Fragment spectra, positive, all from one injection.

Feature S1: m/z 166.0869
main peaks (over 20%): 103.054 [C8H7+ (CH5NO2 lost)] 120.082 [C8H10N+ phenylalanine immonium]. other peaks (up to 20%): 91.054 [C7H7+ benzyl/tropylium] 93.071 104.058 118.063 119.075 121.085.
Assignment: Best structure, with high confidence: Phenylalanine, NC(Cc1ccccc1)C(=O)O (C9H11NO2, [M+H]+). Class: Carboxylic acids and derivatives. (p = 0.92). Eluted at 32 s.
Ranked candidates for C9H11NO2 [M+H]+: Phenylalanine, NC(Cc1ccccc1)C(=O)O (0.92); not listed (0.08)

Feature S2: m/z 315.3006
main peaks (over 20%): 254.248 [C16H32NO+ (C2H7NO lost)]. other peaks (up to 20%): 255.252 298.271 [C18H36NO2+ (NH3 lost)].
Assignment: Ion C18H39N2O2+, likely [M+H]+ of C18H38N2O2; structure open. (p = 0.99). Eluted at 388 s.
Ranked candidates for C18H38N2O2 [M+H]+: N-[2-(2-hydroxyethylamino)ethyl]tetradecanamide, CCCCCCCCCCCCCC(=O)NCCNCCO (0.30); N-(2-aminoethyl)-N-(2-hydroxyethyl)tetradecanamide, CCCCCCCCCCCCCC(=O)N(CCN)CCO (0.07); not listed (0.63)

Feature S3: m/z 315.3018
main peaks (over 20%): 254.249 [C16H32NO+ (C2H7NO lost)]. other peaks (up to 20%): 255.252 298.273 [C18H36NO2+ (NH3 lost)].
Assignment: Ion C18H39N2O2+, likely [M+H]+ of C18H38N2O2; structure open. (p = 0.99). Eluted at 391 s.
Ranked candidates for C18H38N2O2 [M+H]+: N-[2-(2-hydroxyethylamino)ethyl]tetradecanamide, CCCCCCCCCCCCCC(=O)NCCNCCO (0.30); N-(2-aminoethyl)-N-(2-hydroxyethyl)tetradecanamide, CCCCCCCCCCCCCC(=O)N(CCN)CCO (0.07); not listed (0.63)

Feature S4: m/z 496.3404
main peaks (over 20%): 104.106 [C5H14NO+] 184.075. other peaks (up to 20%): 125.000 [C2H6O4P+] 185.074 236.149 313.273 [C19H37O3+] 478.335 496.338 [C24H51NO7P+ (precursor)].
Assignment: Lipid: LPC 16:0 (C24H50NO7P, [M+H]+). The spectrum gives chain length, not branching or attachment site. Eluted at 455 s.

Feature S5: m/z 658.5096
main peaks (over 20%): 133.086 [C6H13O3+] 177.113 [C8H17O4+] 183.211 [C13H27+] 221.140 271.262 [C17H35O2+] 459.281 [C20H43O11+] 641.484 [C33H69O11+ (NH3 lost)] 658.508 [C33H72NO11+ (precursor)]. other peaks (up to 20%): 117.092 [C6H13O2+] 131.072 [C6H11O3+] 134.091 141.165 [C10H21+] 161.118 [C8H17O3+] 175.098 [C8H15O4+] 178.115 219.123 [C10H19O5+] 227.241 228.237 265.166 [C12H25O6+] 272.269 309.189 [C14H29O7+] 315.288 [C19H39O3+] 415.257 [C18H39O10+] 460.283 575.406 576.416 642.482 [C32H68NO11+ (CH4 lost)] 643.494.
Assignment: Ion formula C33H72NO11+; adduct and structure open. Class: Organooxygen compounds. (p = 0.99). Eluted at 531 s.

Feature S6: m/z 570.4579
main peaks (over 20%): 133.087 [C6H13O3+] 177.113 [C8H17O4+] 371.227 [C16H35O9+] 553.431 [C29H61O9+ (NH3 lost)]. other peaks (up to 20%): 113.133 [C8H17+] 117.090 [C6H13O2+] 127.148 [C9H19+] 134.091 178.117 183.211 [C13H27+] 184.215 215.129 [C11H19O4+] 221.140 [C10H21O5+] 227.235 [C15H31O+] 239.147 [C10H23O6+] 265.163 [C12H25O6+] 271.263 [C17H35O2+] 283.176 [C12H27O7+] 309.192 [C14H29O7+] 311.293 [C20H39O2+] 315.287 327.201 [C14H31O8+] 368.353 369.356 372.227 554.431 [C28H60NO9+ (CH4 lost)] 555.425 570.457 [C29H64NO9+ (precursor)].
Assignment: Ion C29H64NO9+, likely [M+NH4]+ of C29H60O9; structure open. Class: Organooxygen compounds. (p = 0.99). Eluted at 535 s.
Ranked candidates for C29H60O9 [M+NH4]+: CCCCCCCCCCCCCOCCOCCOCCOCCOCCOCCOCCOCCO (0.28); CC(C)CCCCCCCCCCOCCOCCOCCOCCOCCOCCOCCOCCO (0.10); not listed (0.62)

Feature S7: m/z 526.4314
main peaks (over 20%): 133.086 177.112 327.201 [C14H31O8+] 509.403 [C27H57O8+ (NH3 lost)]. other peaks (up to 20%): 113.131 [C8H17+] 117.090 [C6H13O2+] 131.072 134.091 141.162 [C10H21+] 151.097 [C6H15O4+] 175.099 178.117 183.211 [C13H27+] 184.218 195.123 [C8H19O5+] 221.138 227.238 [C15H31O+] 239.150 [C10H23O6+] 265.165 [C12H25O6+] 271.261 [C17H35O2+] 272.266 283.176 [C12H27O7+] 309.190 315.290 328.204 465.374 [C25H53O7+ (C2H7NO lost)] 510.406 526.430 [C27H60NO8+ (precursor)].
Assignment: Ion C27H60NO8+, likely [M+NH4]+ of C27H56O8; structure open. Class: Organooxygen compounds. (p = 1.00). Eluted at 537 s.
Ranked candidates for C27H56O8 [M+NH4]+: CCCCCCCCCCCCCOCCOCCOCCOCCOCCOCCOCCO (0.23); CC(C)CCCCCCCCCCOCCOCCOCCOCCOCCOCCOCCO (0.15); not listed (0.62)

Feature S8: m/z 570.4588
main peaks (over 20%): 133.086 [C6H13O3+] 177.112 [C8H17O4+] 183.211 [C13H27+] 371.228 [C16H35O9+] 553.429 [C29H61O9+ (NH3 lost)]. other peaks (up to 20%): 113.132 [C8H17+] 127.147 [C9H19+] 134.090 135.102 [C6H15O3+] 151.099 175.097 [C8H15O4+] 178.117 184.216 195.122 [C8H19O5+] 215.129 [C11H19O4+] 216.132 221.138 [C10H21O5+] 227.238 [C15H31O+] 239.149 [C10H23O6+] 271.261 [C17H35O2+] 283.174 [C12H27O7+] 311.296 [C20H39O2+] 315.291 327.204 [C14H31O8+] 372.232 509.401 [C27H57O8+ (C2H7NO lost)] 554.432 570.465.
Assignment: Ion C29H64NO9+, likely [M+NH4]+ of C29H60O9; structure open. Class: Organooxygen compounds. (p = 0.90). Eluted at 538 s.
Ranked candidates for C29H60O9 [M+NH4]+: CCCCCCCCCCCCCOCCOCCOCCOCCOCCOCCOCCOCCO (0.33); CC(C)CCCCCCCCCCOCCOCCOCCOCCOCCOCCOCCOCCO (0.07); not listed (0.60)

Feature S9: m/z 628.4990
main peaks (over 20%): 133.087 [C6H13O3+] 177.112 [C8H17O4+] 415.256 [C18H39O10+] 611.472 [C32H67O10+ (NH3 lost)]. other peaks (up to 20%): 117.092 [C6H13O2+] 127.148 [C9H19+] 134.089 141.161 155.178 [C11H23+] 175.096 [C8H15O4+] 178.117 197.227 [C14H29+] 221.139 [C10H21O5+] 239.153 265.163 [C12H25O6+] 283.175 [C12H27O7+] 285.280 [C18H37O2+] 309.188 327.200 [C14H31O8+] 329.309 371.228 [C16H35O9+] 416.252 [C17H38NO10+] 545.403 546.404 547.412 612.472 [C31H66NO10+ (CH4 lost)] 613.481 628.497 [C32H70NO10+ (precursor)].
Assignment: Ion C32H70NO10+, likely [M+NH4]+ of C32H66O10; structure open. Class: Organooxygen compounds. (p = 0.98). Eluted at 560 s.
Ranked candidates for C32H66O10 [M+NH4]+: CCCCCCCCCCCCCCOCCOCCOCCOCCOCCOCCOCCOCCOCCO (0.49); not listed (0.51)

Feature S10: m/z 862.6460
main peaks (over 20%): 133.086 [C6H13O3+] 177.113 [C8H17O4+] 221.140 845.614 [C43H89O15+ (NH3 lost)] 862.644 [C43H92NO15+ (precursor)]. other peaks (up to 20%): 113.135 117.093 [C6H13O2+] 131.070 [C6H11O3+] 134.090 135.103 [C6H15O3+] 141.164 [C10H21+] 155.179 [C11H23+] 161.119 175.097 [C8H15O4+] 211.243 [C15H31+] 212.246 219.126 255.267 [C17H35O+] 265.165 [C12H25O6+] 299.294 [C19H39O2+] 309.192 [C14H29O7+] 343.320 [C21H43O3+] 353.218 [C16H33O8+] 397.244 [C18H37O9+] 635.383 [C28H59O15+] 779.547 846.616 847.633.
Assignment: Ion formula C43H92NO15+; adduct and structure open. Class: Organooxygen compounds. (p = 0.96). Eluted at 579 s.

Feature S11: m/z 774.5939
main peaks (over 20%): 133.087 [C6H13O3+] 177.112 [C8H17O4+] 211.242 [C15H31+] 299.294 [C19H39O2+] 757.570 [C39H81O13+ (NH3 lost)] 774.591 [C39H84NO13+ (precursor)]. other peaks (up to 20%): 117.093 127.147 [C9H19+] 134.091 141.163 [C10H21+] 155.180 [C11H23+] 161.118 [C8H17O3+] 175.096 [C8H15O4+] 178.117 184.076 [C12H10NO+] 221.139 [C10H21O5+] 255.267 [C17H35O+] 265.163 [C12H25O6+] 300.302 309.193 343.321 [C21H43O3+] 353.217 [C16H33O8+] 415.254 [C18H39O10+] 459.280 [C20H43O11+] 547.333 [C24H51O13+] 758.565 [C38H80NO13+ (CH4 lost)].
Assignment: Ion C39H84NO13+, likely [M+NH4]+ of C39H80O13; structure open. Class: Organooxygen compounds. (p = 0.97). Eluted at 582 s.
Ranked candidates for C39H80O13 [M+NH4]+: CCCCCCCCCCCCCCCOCCOCCOCCOCCOCCOCCOCCOCCOCCOCCOCCOCCO (0.43); not listed (0.57)

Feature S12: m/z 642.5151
main peaks (over 20%): 133.087 [C6H13O3+] 177.113 [C8H17O4+] 211.243 [C15H31+] 415.256 [C18H39O10+]. other peaks (up to 20%): 131.070 [C6H11O3+] 134.090 141.165 [C10H21+] 155.182 175.097 [C8H15O4+] 178.115 195.121 [C8H19O5+] 212.246 221.139 [C10H21O5+] 239.149 [C10H23O6+] 265.167 309.193 327.199 [C14H31O8+] 343.320 [C21H43O3+] 371.229 [C16H35O9+] 372.226 [C15H34NO9+] 416.259 625.485 [C33H69O10+ (NH3 lost)] 626.484 [C32H68NO10+ (CH4 lost)] 642.512 [C33H72NO10+ (precursor)].
Assignment: Ion C33H72NO10+, likely [M+NH4]+ of C33H68O10; structure open. Class: Organooxygen compounds. (p = 0.98). Eluted at 586 s.
Ranked candidates for C33H68O10 [M+NH4]+: CCCCCCCCCCCCCCCOCCOCCOCCOCCOCCOCCOCCOCCOCCO (0.45); not listed (0.55)

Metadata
Organism listed for the study: Homo sapiens
Mass spectrometer: maXis
Material: child mattress dust
Health: no asthma
Study: Mattress Dust
Accession: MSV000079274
